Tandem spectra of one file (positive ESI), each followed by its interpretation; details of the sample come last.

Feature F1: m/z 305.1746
107.086: 121 "C8H11+ (C10H14O4 lost)"
109.065: 137 "C7H9O+ (C11H16O3 lost)"
123.081: 126
145.101: 122 "C11H13+ (C7H12O4 lost)"
151.076: 167 "C9H11O2+ (C9H14O2 lost)"
157.102: 112 "C12H13+ (C6H12O4 lost)"
159.117: 127 "C12H15+ (C6H10O4 lost)"
171.117: 135 "C13H15+ (C5H10O4 lost)"
173.132: 123
185.133: 113 "C14H17+ (C4H8O4 lost)"
199.148: 112
203.106: 125 "C13H15O2+ (C5H10O2 lost)"
227.142: 139 "C16H19O+ (C2H6O3 lost)"
231.103: 115 "C14H15O3+ (C4H10O lost)"
245.154: 203 "C16H21O2+ (C2H4O2 lost)"
259.170: 266 "C17H23O2+ (CH2O2 lost)"
287.164: 374 "C18H23O3+ (H2O lost)"
305.171: 1000 "C18H25O4+ (precursor)"
Result: Level 3: related to the [M+H]+ ion of parthenolide, C=C1C(=O)OC2C1CCC(C)=CCCC1(C)OC21, with +C3H4O (+56.0262 Da). That gives C18H24O4 ([M+H]+). The link is tentative. It comes off at 538 s.

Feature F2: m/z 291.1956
95.086: 87 "C7H11+ (C11H16O3 lost)"
107.085: 92 "C8H11+ (C10H16O3 lost)"
119.085: 92 "C9H11+ (C9H16O3 lost)"
133.101: 124 "C10H13+ (C8H14O3 lost)"
145.101: 70 "C11H13+ (C7H14O3 lost)"
171.117: 127 "C13H15+ (C5H12O3 lost)"
175.112: 142 "C12H15O+ (C6H12O2 lost)"
189.127: 73 "C13H17O+ (C5H10O2 lost)"
203.143: 99 "C14H19O+ (C4H8O2 lost)"
211.148: 69 "C16H19+ (C2H8O3 lost)"
213.164: 99 "C16H21+ (C2H6O3 lost)"
229.159: 141 "C16H21O+ (C2H6O2 lost)"
231.139: 103 "C15H19O2+ (C3H8O lost)"
231.174: 271 "C16H23O+ (C2H4O2 lost)"
255.174: 150 "C18H23O+ (2 H2O lost)"
259.133: 75
273.185: 1000 "C18H25O2+ (H2O lost)"
291.195: 538 "C18H27O3+ (precursor)"
Result: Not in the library, but it fragments like androstanedione (CC12CCC3C(CCC4CC(=O)CCC43C)C1CCC2=O) offset by +1.9793 = +O -CH2. That gives C18H26O3 ([M+H]+). The scaffold is a hypothesis. It comes off at 548 s.

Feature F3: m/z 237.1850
95.086: 497 "C7H11+ (C8H14O2 lost)"
107.086: 605 "C8H11+ (C7H14O2 lost)"
109.101: 646 "C8H13+ (C7H12O2 lost)"
119.086: 346 "C9H11+ (C6H14O2 lost)"
121.101: 633 "C9H13+ (C6H12O2 lost)"
123.080: 391
135.117: 447 "C10H15+ (C5H10O2 lost)"
137.096: 1000 "C9H13O+ (C6H12O lost)"
159.117: 695 "C12H15+ (C3H10O2 lost)"
161.133: 509 "C12H17+ (C3H8O2 lost)"
177.127: 735 "C12H17O+ (C3H8O lost)"
177.164: 479 "C13H21+ (C2H4O2 lost)"
179.107: 696 "C11H15O2+ (C4H10 lost)"
179.143: 619 "C12H19O+ (C3H6O lost)"
205.122: 460
209.117: 356
219.174: 703 "C15H23O+ (H2O lost)"
237.184: 968 "C15H25O2+ (precursor)"
Result: Composition C15H25O2+; not identified further. It comes off at 557 s.

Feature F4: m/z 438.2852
81.070: 42 "C6H9+"
93.070: 33
95.049: 31
95.086: 111 "C7H11+"
97.065: 33
109.065: 131 "C7H9O+"
111.080: 54 "C7H11O+"
179.107: 31
189.128: 44 "C13H17O+"
207.138: 77 "C13H19O2+"
224.165: 67 "C13H22NO2+"
242.175: 224 "C13H24NO3+ (C11H16O3 lost)"
292.190: 38
366.243: 56 "C24H32NO2+ (H8O4 lost)"
384.254: 199 "C24H34NO3+ (3 H2O lost)"
402.264: 1000 "C24H36NO4+ (2 H2O lost)"
420.275: 787 "C24H38NO5+ (H2O lost)"
Result: Composition C24H40NO6+; not identified further. It comes off at 536 s.

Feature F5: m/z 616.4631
95.049: 45 "C6H7O+"
97.065: 122 "C6H9O+"
97.101: 50 "C7H13+"
99.044: 34
99.080: 76 "C6H11O+"
101.096: 43 "C6H13O+"
107.086: 47 "C8H11+"
109.065: 36
115.076: 200 "C6H11O2+"
117.055: 89 "C5H9O3+"
117.091: 1000 "C6H13O2+"
123.080: 52
125.096: 103 "C8H13O+"
157.123: 180 "C9H17O2+"
175.133: 366 "C9H19O3+"
181.087: 37
233.175: 176 "C12H25O4+"
425.880: 49
Result: PPG (10), CC(O)COC(C)COC(C)COC(C)COC(C)COC(C)COC(C)COC(C)COC(C)COC(C)CO or a close isomer (C30H62O11, [M+NH4]+). Likely class: Organooxygen compounds. It comes off at 551 s.
Candidates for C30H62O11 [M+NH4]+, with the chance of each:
PPG (10), CC(O)COC(C)COC(C)COC(C)COC(C)COC(C)COC(C)COC(C)COC(C)COC(C)CO 0.46
CC(O)COC(C)COC(C)COC(C)COC(C)COCC(C)OCC(C)OCC(C)OCC(C)OCC(C)O 0.10
something else 0.44

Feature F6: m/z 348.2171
91.054: 159 "C7H7+"
95.086: 94 "C7H11+"
97.065: 189 "C6H9O+"
99.044: 139 "C5H7O2+"
109.065: 124 "C7H9O+"
109.101: 220 "C8H13+"
111.080: 119 "C7H11O+"
111.117: 210 "C8H15+"
113.060: 167 "C6H9O2+"
123.080: 155
159.081: 127 "C11H11O+ (C9H19NO3 lost)"
169.086: 178 "C9H13O3+ (C11H17NO lost)"
185.096: 99 "C13H13O+ (C7H17NO3 lost)"
203.070: 106 "C12H11O3+ (C8H19NO lost)"
269.190: 106 "C19H25O+ (CH5NO3 lost)"
285.185: 94 "C19H25O2+ (CH5NO2 lost)"
313.179: 331 "C20H25O3+ (H2O + NH3 lost)"
331.190: 1000 "C20H27O4+ (NH3 lost)"
Result: Likely formula C20H26O4 ([M+NH4]+, ion C20H30NO4+). It comes off at 540 s.

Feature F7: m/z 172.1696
83.086: 6
85.101: 8 "C6H13+ (C4H9NO lost)"
88.076: 207 "C4H10NO+ (C6H12 lost)"
95.085: 7
100.076: 8
102.091: 113 "C5H12NO+ (C5H10 lost)"
109.101: 22 "C8H13+ (C2H9NO lost)"
116.107: 28 "C6H14NO+ (C4H8 lost)"
172.170: 1000 "C10H22NO+ (precursor)"
Result: Likely formula C10H21NO ([M+H]+, ion C10H22NO+). It comes off at 544 s.
Candidates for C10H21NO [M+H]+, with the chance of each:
Decanamide, CCCCCCCCCC(N)=O 0.20
something else 0.80

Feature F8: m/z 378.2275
93.070: 158 "C7H9+"
95.049: 611 "C6H7O+"
95.086: 226 "C7H11+"
97.065: 122 "C6H9O+"
99.044: 106 "C5H7O2+"
107.086: 136 "C8H11+"
111.080: 76 "C7H11O+"
121.101: 344 "C9H13+"
123.080: 82
137.096: 203 "C9H13O+"
139.112: 339 "C9H15O+"
149.096: 221 "C10H13O+"
156.139: 81 "C9H18NO+"
165.091: 1000 "C10H13O2+"
181.122: 81 "C11H17O2+ (C10H15NO3 lost)"
337.177: 123
343.194: 104
361.206: 81
Result: Composition C21H32NO5+; not identified further. It comes off at 528 s.

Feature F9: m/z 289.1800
90.977: 337
95.086: 141 "C7H11+ (C11H14O3 lost)"
107.086: 149 "C8H11+ (C10H14O3 lost)"
109.065: 176 "C7H9O+ (C11H16O2 lost)"
119.049: 698 "C8H7O+ (C10H18O2 lost)"
121.101: 181 "C9H13+ (C9H12O3 lost)"
149.060: 399 "C9H9O2+ (C9H16O lost)"
151.075: 148 "C9H11O2+ (C9H14O lost)"
171.117: 137 "C13H15+ (C5H10O3 lost)"
173.096: 141 "C12H13O+ (C6H12O2 lost)"
187.112: 131 "C13H15O+ (C5H10O2 lost)"
189.128: 187 "C13H17O+ (C5H8O2 lost)"
229.123: 186 "C15H17O2+ (C3H8O lost)"
229.158: 154 "C16H21O+ (C2H4O2 lost)"
243.174: 144 "C17H23O+ (CH2O2 lost)"
271.134: 135
271.169: 506 "C18H23O2+ (H2O lost)"
289.180: 1000 "C18H25O3+ (precursor)"
Result: Composition C18H25O3+; not identified further. It comes off at 542 s.

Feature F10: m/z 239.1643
85.065: 424 "C5H9O+ (C9H14O2 lost)"
89.060: 410
95.085: 289 "C7H11+ (C7H12O3 lost)"
109.065: 375 "C7H9O+ (C7H14O2 lost)"
109.101: 285 "C8H13+ (C6H10O3 lost)"
119.086: 263 "C9H11+ (C5H12O3 lost)"
121.101: 422 "C9H13+ (C5H10O3 lost)"
123.080: 1000
137.096: 344 "C9H13O+ (C5H10O2 lost)"
161.096: 243 "C11H13O+ (C3H10O2 lost)"
165.091: 313 "C10H13O2+ (C4H10O lost)"
179.107: 444 "C11H15O2+ (C3H8O lost)"
179.143: 353 "C12H19O+ (C2H4O2 lost)"
193.122: 388 "C12H17O2+ (C2H6O lost)"
221.093: 239
221.153: 548 "C14H21O2+ (H2O lost)"
222.100: 912
239.164: 906 "C14H23O3+ (precursor)"
Result: Likely formula C14H22O3 ([M+H]+, ion C14H23O3+). It comes off at 545 s.

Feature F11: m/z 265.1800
107.086: 41 "C8H11+ (C8H14O3 lost)"
119.086: 59 "C9H11+ (C7H14O3 lost)"
121.101: 42 "C9H13+ (C7H12O3 lost)"
131.086: 55 "C10H11+ (C6H14O3 lost)"
133.101: 48 "C10H13+ (C6H12O3 lost)"
145.101: 249 "C11H13+ (C5H12O3 lost)"
147.117: 39
159.117: 238 "C12H15+ (C4H10O3 lost)"
163.112: 42 "C11H15O+ (C5H10O2 lost)"
173.133: 53 "C13H17+ (C3H8O3 lost)"
177.091: 59 "C11H13O2+ (C5H12O lost)"
191.107: 159 "C12H15O2+ (C4H10O lost)"
201.164: 239 "C15H21+ (CH2O2 + H2O lost)"
205.122: 114 "C13H17O2+ (C3H8O lost)"
219.138: 223 "C14H19O2+ (C2H6O lost)"
219.173: 78
247.169: 1000 "C16H23O2+ (H2O lost)"
265.179: 131 "C16H25O3+ (precursor)"
Result: Likely formula C16H24O3 ([M+H]+, ion C16H25O3+). It comes off at 570 s.

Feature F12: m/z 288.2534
88.076: 1000 "C4H10NO+"
106.086: 286 "C4H12NO2+ (C12H22O lost)"
227.201: 572 "C14H27O2+ (C2H7NO lost)"
288.253: 376 "C16H34NO3+ (precursor)"
Result: C16H33NO3, seen as [M+H]+. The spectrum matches Lauryl diethanolamide, CCCCCCCCCCCC(=O)N(CCO)CCO (MSI level 2). Branching and double-bond position are not determined by this spectrum. It comes off at 550 s.

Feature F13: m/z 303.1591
83.086: 121 "C6H11+"
101.060: 71 "C5H9O2+"
111.044: 70 "C6H7O2+ (C12H16O2 lost)"
125.096: 73 "C8H13O+ (C10H10O3 lost)"
151.075: 67 "C9H11O2+ (C9H12O2 lost)"
161.060: 72 "C10H9O2+ (C8H14O2 lost)"
161.096: 72 "C11H13O+ (C7H10O3 lost)"
175.112: 69 "C12H15O+ (C6H8O3 lost)"
201.091: 146 "C13H13O2+ (C5H10O2 lost)"
202.099: 135 "C13H14O2+•"
203.107: 253 "C13H15O2+ (C5H8O2 lost)"
227.107: 123 "C15H15O2+ (C3H8O2 lost)"
242.239: 106
243.138: 137 "C16H19O2+ (C2H4O2 lost)"
245.117: 566 "C15H17O3+ (C3H6O lost)"
261.149: 175 "C16H21O3+ (C2H2O lost)"
285.148: 81 "C18H21O3+ (H2O lost)"
303.159: 1000 "C18H23O4+ (precursor)"
Result: Composition C18H23O4+; not identified further. It comes off at 528 s.

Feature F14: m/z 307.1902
97.065: 78 "C6H9O+"
99.044: 1000 "C5H7O2+"
109.065: 67 "C7H9O+ (C11H18O3 lost)"
111.080: 98 "C7H11O+ (C11H16O3 lost)"
119.085: 79 "C9H11+ (C9H16O4 lost)"
123.081: 70
133.101: 67 "C10H13+ (C8H14O4 lost)"
135.081: 68 "C9H11O+ (C9H16O3 lost)"
145.101: 70 "C11H13+ (C7H14O4 lost)"
159.117: 100 "C12H15+ (C6H12O4 lost)"
169.123: 69 "C10H17O2+ (C8H10O2 lost)"
187.112: 66 "C13H15O+ (C5H12O3 lost)"
205.122: 71 "C13H17O2+ (C5H10O2 lost)"
247.132: 71 "C15H19O3+ (C3H8O lost)"
249.148: 99 "C15H21O3+ (C3H6O lost)"
275.127: 65
289.179: 138 "C18H25O3+ (H2O lost)"
307.190: 642 "C18H27O4+ (precursor)"
Result: Composition C18H27O4+; not identified further. It comes off at 526 s.

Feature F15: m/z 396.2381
83.049: 897 "C5H7O+"
93.070: 121 "C7H9+"
95.049: 466 "C6H7O+"
95.086: 297 "C7H11+"
107.086: 125 "C8H11+"
115.076: 105 "C6H11O2+"
121.101: 281 "C9H13+"
123.081: 149
137.096: 167 "C9H13O+"
139.112: 416 "C9H15O+"
143.070: 85 "C7H11O3+"
143.086: 84 "C11H11+"
163.112: 109 "C11H15O+"
165.091: 1000 "C10H13O2+"
179.143: 322 "C12H19O+"
360.217: 98 "C21H30NO4+ (2 H2O lost)"
378.228: 252 "C21H32NO5+ (H2O lost)"
396.241: 185 "C21H34NO6+ (precursor)"
Result: Composition C21H34NO6+; not identified further. It comes off at 527 s.

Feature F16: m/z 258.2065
81.070: 101 "C6H9+ (C8H19NO3 lost)"
83.086: 78 "C6H11+ (C8H17NO3 lost)"
93.070: 41 "C7H9+ (C7H19NO3 lost)"
95.085: 85 "C7H11+ (C7H17NO3 lost)"
97.065: 33
97.101: 61 "C7H13+ (C7H15NO3 lost)"
107.085: 89 "C8H11+ (C6H17NO3 lost)"
111.080: 33
121.101: 72 "C9H13+ (C5H15NO3 lost)"
163.148: 240 "C12H19+ (C2H9NO3 lost)"
173.132: 92 "C13H17+ (CH11NO3 lost)"
180.174: 261 "C12H22N+ (C2H6O3 lost)"
181.158: 119 "C12H21O+ (C2H7NO2 lost)"
198.185: 45 "C12H24NO+ (C2H4O2 lost)"
208.169: 74 "C13H22NO+ (CH6O2 lost)"
226.180: 1000 "C13H24NO2+ (CH4O lost)"
Result: Likely formula C14H27NO3 ([M+H]+, ion C14H28NO3+). Likely class: Fatty Acyls. It comes off at 546 s.
Candidates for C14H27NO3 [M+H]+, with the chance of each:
COC(=O)CCCCCCCCCCCC(N)=O (in silico) 0.09
14-amino-14-oxotetradecanoic acid, NC(=O)CCCCCCCCCCCCC(=O)O (in silico) 0.03
something else 0.88

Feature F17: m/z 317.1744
81.070: 91 "C6H9+"
95.085: 83 "C7H11+"
105.070: 86 "C8H9+"
107.086: 83 "C8H11+"
109.065: 109 "C7H9O+"
119.086: 130 "C9H11+ (C10H14O4 lost)"
123.080: 98
133.101: 112 "C10H13+ (C9H12O4 lost)"
157.102: 89 "C12H13+ (C7H12O4 lost)"
171.117: 81 "C13H15+ (C6H10O4 lost)"
187.111: 97 "C13H15O+ (C6H10O3 lost)"
239.143: 81 "C17H19O+ (C2H6O3 lost)"
243.138: 86 "C16H19O2+ (C3H6O2 lost)"
257.153: 122 "C17H21O2+ (C2H4O2 lost)"
271.170: 192 "C18H23O2+ (CH2O2 lost)"
281.268: 146
299.164: 225 "C19H23O3+ (H2O lost)"
317.173: 1000 "C19H25O4+ (precursor)"
Result: Composition C19H25O4+; not identified further. It comes off at 543 s.

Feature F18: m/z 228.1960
81.070: 415 "C6H9+ (C7H17NO2 lost)"
83.086: 371 "C6H11+ (C7H15NO2 lost)"
93.070: 120 "C7H9+ (C6H17NO2 lost)"
95.086: 1000 "C7H11+ (C6H15NO2 lost)"
97.065: 83 "C6H9O+ (C7H17NO lost)"
97.101: 268 "C7H13+ (C6H13NO2 lost)"
109.101: 642 "C8H13+ (C5H13NO2 lost)"
111.080: 100 "C7H11O+ (C6H15NO lost)"
119.086: 182 "C9H11+ (C4H15NO2 lost)"
123.117: 83 "C9H15+ (C4H11NO2 lost)"
133.101: 217 "C10H13+ (C3H13NO2 lost)"
137.096: 85
147.117: 118 "C11H15+ (C2H11NO2 lost)"
151.148: 116 "C11H19+ (C2H7NO2 lost)"
175.148: 678 "C13H19+ (2 H2O + NH3 lost)"
193.159: 274 "C13H21O+ (H2O + NH3 lost)"
211.169: 87 "C13H23O2+ (NH3 lost)"
228.196: 110 "C13H26NO2+ (precursor)"
Result: Composition C13H26NO2+; not identified further. Likely class: Fatty Acyls. It comes off at 561 s.

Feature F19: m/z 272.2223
81.070: 91 "C6H9+ (C9H21NO3 lost)"
93.070: 59 "C7H9+ (C8H21NO3 lost)"
95.086: 167 "C7H11+ (C8H19NO3 lost)"
107.085: 69 "C8H11+ (C7H19NO3 lost)"
109.101: 142 "C8H13+ (C7H17NO3 lost)"
111.044: 60 "C6H7O2+ (C9H23NO lost)"
121.101: 116 "C9H13+ (C6H17NO3 lost)"
123.080: 66
135.117: 77 "C10H15+ (C5H15NO3 lost)"
139.076: 92 "C8H11O2+ (C7H19NO lost)"
141.091: 74 "C8H13O2+ (C7H17NO lost)"
152.144: 73 "C10H18N+ (C5H12O3 lost)"
191.180: 87 "C14H23+ (CH7NO3 lost)"
195.138: 140 "C12H19O2+ (C3H11NO lost)"
208.206: 182 "C14H26N+ (CH2O2 + H2O lost)"
237.149: 76
254.212: 1000 "C15H28NO2+ (H2O lost)"
255.159: 179
Result: Likely formula C15H29NO3 ([M+H]+, ion C15H30NO3+). It comes off at 531 s.
Candidates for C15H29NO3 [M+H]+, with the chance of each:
15-amino-15-oxopentadecanoic acid, NC(=O)CCCCCCCCCCCCCC(=O)O (in silico) 0.16
something else 0.84

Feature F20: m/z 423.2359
95.086: 39 "C7H11+"
97.065: 39 "C6H9O+"
99.044: 26 "C5H7O2+"
107.086: 37 "C8H11+"
109.102: 57 "C8H13+"
119.086: 41 "C9H11+"
123.042: 61 "C5H8NaO2+"
123.081: 39
133.102: 32 "C10H13+"
137.097: 30 "C9H13O+"
173.097: 27 "C12H13O+"
177.090: 32
193.085: 28 "C11H13O3+"
195.099: 136 "C9H16NaO3+"
229.144: 27 "C12H21O4+ (C9H15NaO3 lost)"
235.132: 41 "C12H20NaO3+ (C9H16O4 lost)"
251.125: 115 "C12H20NaO4+ (C9H16O3 lost)"
423.238: 1000 "C21H36NaO7+ (precursor)"
Result: Likely formula C21H36O7 ([M+Na]+, ion C21H36NaO7+). It comes off at 564 s.

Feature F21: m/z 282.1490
167.086: 725 "C13H11+ (C5H9NO2 lost)"
194.096: 78 "C14H12N+ (C4H8O2 lost)"
195.080: 1000 "C14H11O+ (C4H9NO lost)"
212.107: 498 "C14H14NO+ (C4H6O lost)"
226.144: 66
282.145: 59
Result: Likely formula C18H19NO2 ([M+H]+, ion C18H20NO2+). It comes off at 547 s.
Candidates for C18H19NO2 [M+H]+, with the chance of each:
CCCC(=O)NC(C(=O)c1ccccc1)c1ccccc1 (in silico) 0.07
2-methyl-N-(2-oxo-1,2-diphenylethyl)propanamide, CC(C)C(=O)NC(C(=O)c1ccccc1)c1ccccc1 0.05
something else 0.88

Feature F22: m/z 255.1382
95.086: 65 "C7H11+ (C10H8O2 lost)"
97.065: 43 "C6H9O+ (C11H10O lost)"
103.054: 56 "C8H7+ (C9H12O2 lost)"
107.086: 42 "C8H11+ (C9H8O2 lost)"
109.102: 40 "C8H13+ (C9H6O2 lost)"
121.101: 44 "C9H13+ (C8H6O2 lost)"
123.080: 64
131.049: 123 "C9H7O+ (C8H12O lost)"
131.086: 83 "C10H11+ (C7H8O2 lost)"
137.096: 54 "C9H13O+ (C8H6O lost)"
139.076: 41 "C8H11O2+ (C9H8 lost)"
159.081: 51 "C11H11O+ (C6H8O lost)"
194.110: 44 "C15H14+•"
195.138: 116
209.134: 51
219.118: 116 "C17H15+ (2 H2O lost)"
240.115: 55 "C16H16O2+•"
255.138: 1000 "C17H19O2+ (precursor)"
Result: Composition C17H19O2+; not identified further. May be an in-source fragment. It comes off at 532 s.

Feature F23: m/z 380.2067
95.049: 200 "C6H7O+"
95.085: 148 "C7H11+"
97.065: 194 "C6H9O+"
99.044: 186 "C5H7O2+"
107.085: 169 "C8H11+"
123.080: 125
159.117: 121 "C12H15+"
161.096: 144 "C11H13O+"
177.127: 768 "C12H17O+"
203.107: 179 "C13H15O2+ (C7H15NO4 lost)"
205.086: 329 "C12H13O3+ (C8H17NO3 lost)"
259.169: 235 "C17H23O2+ (C3H7NO4 lost)"
287.164: 905 "C18H23O3+ (C2H7NO3 lost)"
339.157: 208
345.170: 135 "C20H25O5+ (H2O + NH3 lost)"
362.197: 1000 "C20H28NO5+ (H2O lost)"
363.180: 148 "C20H27O6+ (NH3 lost)"
380.209: 486 "C20H30NO6+ (precursor)"
Result: Composition C20H30NO6+; not identified further. It comes off at 550 s.

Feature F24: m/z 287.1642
93.070: 64 "C7H9+ (C11H14O3 lost)"
97.065: 62 "C6H9O+ (C12H14O2 lost)"
109.065: 56 "C7H9O+ (C11H14O2 lost)"
109.101: 49 "C8H13+ (C10H10O3 lost)"
121.065: 43 "C8H9O+ (C10H14O2 lost)"
121.101: 52 "C9H13+ (C9H10O3 lost)"
133.101: 47 "C10H13+ (C8H10O3 lost)"
149.096: 113 "C10H13O+ (C8H10O2 lost)"
157.101: 43 "C12H13+ (C6H10O3 lost)"
159.117: 62 "C12H15+ (C6H8O3 lost)"
171.117: 44 "C13H15+ (C5H8O3 lost)"
185.096: 47 "C13H13O+ (C5H10O2 lost)"
187.111: 113 "C13H15O+ (C5H8O2 lost)"
227.143: 75 "C16H19O+ (C2H4O2 lost)"
229.123: 276 "C15H17O2+ (C3H6O lost)"
241.162: 55
269.154: 99 "C18H21O2+ (H2O lost)"
287.163: 1000 "C18H23O3+ (precursor)"
Result: Composition C18H23O3+; not identified further. It comes off at 570 s.

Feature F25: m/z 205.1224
107.049: 166 "C7H7O+ (C6H10O lost)"
121.065: 233 "C8H9O+ (C5H8O lost)"
122.073: 1000 "C8H10O+•"
205.122: 143 "C13H17O2+ (precursor)"
Result: Composition C13H17O2+; not identified further. It comes off at 540 s.

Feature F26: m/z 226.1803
81.070: 255 "C6H9+ (C7H15NO2 lost)"
83.086: 231 "C6H11+ (C7H13NO2 lost)"
93.070: 114 "C7H9+ (C6H15NO2 lost)"
95.086: 227 "C7H11+ (C6H13NO2 lost)"
97.065: 67 "C6H9O+ (C7H15NO lost)"
97.101: 166 "C7H13+ (C6H11NO2 lost)"
107.086: 185 "C8H11+ (C5H13NO2 lost)"
111.080: 71 "C7H11O+ (C6H13NO lost)"
121.101: 174 "C9H13+ (C4H11NO2 lost)"
124.112: 76 "C8H14N+ (C5H10O2 lost)"
138.128: 66 "C9H16N+ (C4H8O2 lost)"
163.148: 333 "C12H19+ (CH5NO2 lost)"
173.133: 92 "C13H17+ (2 H2O + NH3 lost)"
180.175: 767 "C12H22N+ (CH2O2 lost)"
181.159: 102 "C12H21O+ (CH3NO lost)"
198.185: 95
208.170: 94 "C13H22NO+ (H2O lost)"
226.180: 1000 "C13H24NO2+ (precursor)"
Result: Level 3: related to the [M+H-H2O]+ ion of Brassylic acid, O=C(O)CCCCCCCCCCCC(=O)O, with +HN -O (-0.9840 Da). That gives C13H24NO2+. Reads as O replaced by NH (such as acid to amide). The scaffold is a hypothesis. It comes off at 547 s.

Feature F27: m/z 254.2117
81.070: 189 "C6H9+ (C9H19NO2 lost)"
83.086: 170 "C6H11+ (C9H17NO2 lost)"
93.070: 116 "C7H9+ (C8H19NO2 lost)"
95.086: 272 "C7H11+ (C8H17NO2 lost)"
97.065: 89 "C6H9O+ (C9H19NO lost)"
97.101: 104 "C7H13+ (C8H15NO2 lost)"
107.085: 92 "C8H11+ (C7H17NO2 lost)"
109.101: 226 "C8H13+ (C7H15NO2 lost)"
121.101: 151 "C9H13+ (C6H15NO2 lost)"
124.112: 91 "C8H14N+ (C7H14O2 lost)"
135.117: 208 "C10H15+ (C5H13NO2 lost)"
138.128: 130 "C9H16N+ (C6H12O2 lost)"
152.144: 162 "C10H18N+ (C5H10O2 lost)"
191.179: 134 "C14H23+ (CH5NO2 lost)"
208.206: 369 "C14H26N+ (CH2O2 lost)"
236.173: 125
237.149: 219
254.212: 1000 "C15H28NO2+ (precursor)"
Result: Composition C15H28NO2+; not identified further. It comes off at 531 s.

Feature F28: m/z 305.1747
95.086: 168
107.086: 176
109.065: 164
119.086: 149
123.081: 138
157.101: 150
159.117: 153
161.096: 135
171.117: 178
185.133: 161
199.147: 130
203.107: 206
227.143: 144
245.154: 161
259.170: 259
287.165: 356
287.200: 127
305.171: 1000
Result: No annotation. It comes off at 529 s.

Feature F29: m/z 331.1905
109.101: 330 "C8H13+"
111.117: 283 "C8H15+"
157.101: 84 "C12H13+ (C8H14O4 lost)"
159.081: 253 "C11H11O+ (C9H16O3 lost)"
171.116: 81 "C13H15+ (C7H12O4 lost)"
173.097: 85 "C12H13O+ (C8H14O3 lost)"
185.096: 162 "C13H13O+ (C7H14O3 lost)"
203.070: 169 "C12H11O3+ (C8H16O lost)"
211.112: 81 "C15H15O+ (C5H12O3 lost)"
225.164: 79 "C17H21+ (C3H6O4 lost)"
229.123: 84 "C15H17O2+ (C5H10O2 lost)"
267.175: 108 "C19H23O+ (CH2O2 + H2O lost)"
269.189: 162 "C19H25O+ (CH2O3 lost)"
271.170: 91 "C18H23O2+ (C2H4O2 lost)"
285.185: 154 "C19H25O2+ (CH2O2 lost)"
295.170: 96 "C20H23O2+ (2 H2O lost)"
313.180: 319 "C20H25O3+ (H2O lost)"
331.190: 1000 "C20H27O4+ (precursor)"
Result: Composition C20H27O4+; not identified further. It comes off at 539 s.

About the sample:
Source given for the study: environmental samples
MS platform: Q Exactive
Sample metadata: material: seawater dissolved organic matter extract; extract: PPL solid-phase extraction, methanol eluate; time: initial; setting: dark incubation experiment
Data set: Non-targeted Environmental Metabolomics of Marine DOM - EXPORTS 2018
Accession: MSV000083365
